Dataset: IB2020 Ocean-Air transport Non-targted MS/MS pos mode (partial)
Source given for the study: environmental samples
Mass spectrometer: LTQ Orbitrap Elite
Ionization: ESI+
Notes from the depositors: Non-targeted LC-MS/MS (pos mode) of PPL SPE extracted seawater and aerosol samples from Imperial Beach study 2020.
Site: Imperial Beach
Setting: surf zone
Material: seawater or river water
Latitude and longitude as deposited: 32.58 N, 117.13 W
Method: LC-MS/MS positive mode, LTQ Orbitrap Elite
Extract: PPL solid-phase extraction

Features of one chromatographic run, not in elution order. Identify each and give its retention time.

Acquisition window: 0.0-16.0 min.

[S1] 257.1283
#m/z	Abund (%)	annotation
257.1277	100	precursor
229.1332	42	C14H17N2O+
242.1045	32	C14H14N2O2+•
228.0884	22	C13H12N2O2+•
229.0982	20
212.1063	11	C14H14NO+
240.1014	5	C15H14NO2+
239.1167	4	C15H15N2O+
184.1112	2	C13H14N+
214.1243	2
197.0957	2	C14H13O+
197.1318	2
ID: The ion is C15H17N2O2+. Confidence 1.00. Elutes at 6.4 min.

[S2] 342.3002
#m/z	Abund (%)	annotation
342.2999	100	precursor
157.0852	11	C8H13O3+
185.1165	8	C10H17O3+
175.1111	6	C12H15O+
139.0747	5	C8H11O2+
186.2210	4	C12H28N+
97.0643	1	C6H9O+
158.1892	1	C10H24N+
111.0796	1	C7H11O+
167.1061	1	C10H15O2+
307.1679	1
242.2472	1	C15H32NO+
282.1523	1
296.1696	1
ID: The ion is C20H40NO3+. Confidence 0.91. Elutes at 6.9 min.

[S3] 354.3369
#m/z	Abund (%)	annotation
354.3356	100	precursor
155.1426	23	C10H19O+
169.1218	23	C10H17O2+
200.2004	3	C12H26NO+
113.0592	2	C6H9O2+
151.1114	2	C10H15O+
97.0643	1	C6H9O+
186.2211	1	C12H28N+
ID: The ion is C22H44NO2+. Confidence 0.99. Elutes at 7.9 min.

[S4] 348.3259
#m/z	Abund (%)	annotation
348.3248	100	precursor
256.2629	9	C16H34NO+
256.2269	8
91.0539	8	C7H7+
257.2661	1
257.2301	1
136.1118	1	C9H14N+
240.2680	1	C16H34N+
312.3248	1
ID: Likely formula C23H42NO ([M]+, ion C23H42NO+). Confidence 0.90. Elutes at 7.5 min.
Ranked candidates for C23H42NO [M]+: CCCCCCCCCCCCC(O)C[N+](C)(C)Cc1ccccc1 (in silico), p=0.07 | CCCCCCCCCCCCCC(O)[N+](C)(C)Cc1ccccc1 (in silico), p=0.04 | benzyl-(1-hydroxytetradecan-2-yl)-dimethylazanium, CCCCCCCCCCCCC(CO)[N+](C)(C)Cc1ccccc1, p=0.03 | C[N+](C)(CCCCCCCCCCCCCCO)Cc1ccccc1 (in silico), p=0.03 | other, p=0.83

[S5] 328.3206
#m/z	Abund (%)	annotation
328.3201	100	precursor
143.1062	18	C8H15O2+
125.0957	6	C8H13O+
155.1426	5	C10H19O+
127.1113	5	C8H15O+
186.2211	4	C12H28N+
144.1096	1
153.1270	1	C10H17O+
107.0850	1	C8H11+
202.2161	1	C12H28NO+
85.0645	1	C5H9O+
174.1847	1	C10H24NO+
171.1376	1	C10H19O2+
ID: The ion is C20H42NO2+. Confidence 0.99. Elutes at 6.8 min.

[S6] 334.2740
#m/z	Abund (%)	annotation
334.2733	100	precursor
242.2110	13	C14H28NO2+
91.0538	7	C7H7+
226.2161	5	C14H28NO+
199.1689	4	C12H23O2+
316.2265	3
84.0804	3	C5H10N+
243.2145	1
260.1638	1
181.1581	1	C12H21O+
227.2193	1
ID: Likely formula C21H36NO2 ([M]+, ion C21H36NO2+). Confidence 0.82. Elutes at 7.0 min.

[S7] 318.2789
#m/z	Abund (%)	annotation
318.2782	100	precursor
183.1738	99	C12H23O+
226.2160	12	C14H28NO+
184.1771	11
91.0538	11	C7H7+
136.1116	4	C9H14N+
ID: The ion is C21H36NO+. Confidence 1.00. Elutes at 7.4 min.

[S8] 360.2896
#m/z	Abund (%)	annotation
360.2886	100	precursor
268.2264	16	C16H30NO2+
91.0538	5	C7H7+
225.1843	3	C14H25O2+
269.2297	2
155.1063	1	C9H15O2+
ID: Likely formula C23H38NO2 ([M]+, ion C23H38NO2+). Confidence 0.72. Elutes at 6.7 min.

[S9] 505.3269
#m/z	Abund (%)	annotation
487.3148	100	C28H43N2O5+
505.3263	55	precursor
469.3038	9	C28H41N2O4+
389.2787	7	C23H37N2O3+
ID: The ion is C28H45N2O6+. Confidence 0.95. Elutes at 6.2 min.

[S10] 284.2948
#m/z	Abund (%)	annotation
127.1112	100	C8H15O+
284.2939	68	precursor
158.1898	17	C10H24N+
ID: The ion is C18H38NO+. Confidence 0.99. Elutes at 7.4 min.

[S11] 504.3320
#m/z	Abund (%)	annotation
504.3311	100	precursor
110.0959	59	C7H12N+
486.3199	47	C29H44NO5+
430.3289	10	C27H44NO3+
476.3373	5
468.3097	3	C29H42NO4+
486.2134	3
ID: Likely formula C29H45NO6 ([M+H]+, ion C29H46NO6+). Confidence 0.90. Elutes at 6.2 min.

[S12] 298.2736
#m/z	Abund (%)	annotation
141.0906	100	C8H13O2+
298.2733	85	precursor
158.1898	7	C10H24N+
ID: The ion is C18H36NO2+. Confidence 1.00. Elutes at 5.9 min.

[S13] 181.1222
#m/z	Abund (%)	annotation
181.1216	100	precursor
163.1112	7	C11H15O+
135.1163	6	C10H15+
121.1008	2	C9H13+
139.0753	2	C8H11O2+
166.0773	2
121.0644	2	C8H9O+
107.0850	1	C8H11+
125.0594	1	C7H9O2+
153.0692	1
123.0799	1	C8H11O+
163.0754	1
135.0802	1	C9H11O+
145.1003	1	C11H13+
ID: The ion is C11H17O2+. Confidence 1.00. Elutes at 6.9 min.
Ranked candidates for C11H16O2 [M+H]+: Dihydroactinidiolide, CC1(C)CCCC2(C)OC(=O)C=C12, p=0.26 | 4,4-dimethyl-2-(2-oxopropyl)cyclohex-2-en-1-one, CC(=O)CC1=CC(C)(C)CCC1=O, p=0.03 | other, p=0.71

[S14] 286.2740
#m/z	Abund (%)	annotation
286.2733	100	precursor
101.0592	20	C5H9O2+
186.2211	1	C12H28N+
ID: The ion is C17H36NO2+. Confidence 1.00. Elutes at 7.3 min.

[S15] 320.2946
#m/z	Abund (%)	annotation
320.2937	100	precursor
136.1116	15	C9H14N+
91.0537	5	C7H7+
228.2316	4	C14H30NO+
212.2367	4	C14H30N+
183.1738	3	C12H23O+
97.1007	3	C7H13+
163.0693	2
111.1163	2	C8H15+
83.0851	1	C6H11+
137.1150	1
69.0695	1	C5H9+
229.2348	1
229.1577	1
ID: The ion is C21H38NO+. Likely class: Benzene and substituted derivatives. Confidence 1.00. Elutes at 7.4 min.

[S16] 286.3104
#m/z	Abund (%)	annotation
286.3096	100	precursor
158.1899	11	C10H24N+
69.0695	2	C5H9+
111.1164	2	C8H15+
159.1933	1
129.1269	1	C8H17O+
ID: The ion is C18H40NO+. Confidence 1.00. Elutes at 7.1 min.

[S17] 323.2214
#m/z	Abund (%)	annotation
231.1736	100	C16H23O+
213.1631	53	C16H21+
323.2216	47	precursor
133.1007	46	C10H13+
147.1163	29	C11H15+
203.1788	24	C15H23+
121.1006	19	C9H13+
135.1163	14	C10H15+
119.0850	10	C9H11+
189.1631	8	C14H21+
145.1006	8	C11H13+
131.0850	7	C10H11+
171.1162	7	C13H15+
249.1839	6	C16H25O2+
ID: The ion is C19H31O4+. Confidence 1.00. Elutes at 8.2 min.

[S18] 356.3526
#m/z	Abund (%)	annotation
356.3511	100	precursor
171.1375	22	C10H19O2+
153.1269	9	C10H17O+
186.2211	4	C12H28N+
71.0487	2	C4H7O+
158.1170	1	C8H16NO2+
85.0643	1	C5H9O+
172.1409	1
135.1168	1	C10H15+
ID: Tentative composition C22H46NO2+. Confidence 0.84. Elutes at 7.7 min.

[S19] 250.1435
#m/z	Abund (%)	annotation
250.1429	100	precursor
190.1220	16	C12H16NO+
182.0489	15
97.0643	4	C6H9O+
162.0908	3	C10H12NO+
194.0488	2
162.1272	2	C11H16N+
232.1321	1	C14H18NO2+
191.1298	1
134.0959	1	C9H12N+
172.1115	1	C12H14N+
69.0694	1	C5H9+
ID: The ion is C14H20NO3+. Confidence 1.00. Elutes at 6.3 min.

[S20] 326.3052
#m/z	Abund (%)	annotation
326.3047	100	precursor
169.1220	32	C10H17O2+
113.0594	3	C6H9O2+
97.0644	3	C6H9O+
170.1253	3
151.1115	2	C10H15O+
158.1900	2	C10H24N+
ID: The ion is C20H40NO2+. Confidence 0.97. Elutes at 6.7 min.

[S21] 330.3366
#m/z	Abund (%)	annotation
330.3345	100	precursor
186.2213	2	C12H28N+
127.1112	1	C8H15O+
172.1407	1
173.1428	1
174.1846	1	C10H24NO+
171.1378	1	C10H19O2+
298.1507	1
158.1901	1	C10H24N+
156.1465	1
312.1645	1
298.1067	1
155.1433	1	C10H19O+
ID: The ion is C20H44NO2+. Confidence 0.99. Elutes at 6.6 min.

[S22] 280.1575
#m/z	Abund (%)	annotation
126.0215	100	C2H8NO3S+
155.1427	9	C10H19O+
95.0851	6	C7H11+
71.0851	6	C5H11+
85.1009	6	C6H13+
260.0245	5
81.0695	5	C6H9+
ID: Likely formula C12H25NO4S ([M+H]+, ion C12H26NO4S+). Likely class: Fatty Acyls. Confidence 0.98. Elutes at 6.5 min.

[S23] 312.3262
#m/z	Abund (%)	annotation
127.1114	100	C8H15O+
312.3256	62	precursor
155.1428	32	C10H19O+
186.2213	16	C12H28N+
128.1147	12
156.1461	5
158.1900	4	C10H24N+
ID: The ion is C20H42NO+. Confidence 1.00. Elutes at 8.4 min.

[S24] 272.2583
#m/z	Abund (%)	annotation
272.2578	100	precursor
115.0749	14	C6H11O2+
116.0783	1
ID: The ion is C16H34NO2+. Confidence 1.00. Elutes at 6.2 min.

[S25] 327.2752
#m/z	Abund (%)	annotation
327.2744	100	precursor
310.2479	16	C17H32N3O2+
212.1751	16	C11H22N3O+
268.2263	11	C16H30NO2+
267.2424	8	C16H31N2O+
170.1533	4	C10H20NO+
293.2216	3
292.2373	2	C17H30N3O+
152.1428	2	C10H18N+
89.0592	2
133.0853	2
194.1642	1	C11H20N3+
250.2162	1	C16H28NO+
195.1491	1	C11H19N2O+
ID: Likely formula C17H34N4O2 ([M+H]+, ion C17H35N4O2+). Confidence 0.98. Elutes at 6.0 min.

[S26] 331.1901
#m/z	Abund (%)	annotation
331.1882	100	precursor
313.1779	24	C20H25O3+
285.1836	21	C19H25O2+
257.1528	13	C17H21O2+
271.1686	12	C18H23O2+
271.1309	10	C17H19O3+
267.1732	7	C19H23O+
229.1214	6	C15H17O2+
253.1580	6	C18H21O+
295.1683	6	C20H23O2+
163.1111	6	C11H15O+
239.1786	5	C18H23+
257.1169	5	C16H17O3+
299.1263	5
ID: The ion is C20H27O4+. Confidence 1.00. Elutes at 7.7 min.

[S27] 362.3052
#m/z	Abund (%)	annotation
362.3053	100	precursor
209.1891	28	C14H25O+
227.1997	11	C14H27O2+
97.0642	7	C6H9O+
270.2417	6	C16H32NO2+
91.0536	4	C7H7+
127.1111	4	C8H15O+
254.2469	4	C16H32NO+
136.1115	4	C9H14N+
205.0795	3
121.1006	1	C9H13+
155.1427	1	C10H19O+
256.2623	1	C16H34NO+
ID: The ion is C23H40NO2+. Likely class: Benzene and substituted derivatives. Confidence 1.00. Elutes at 7.2 min.
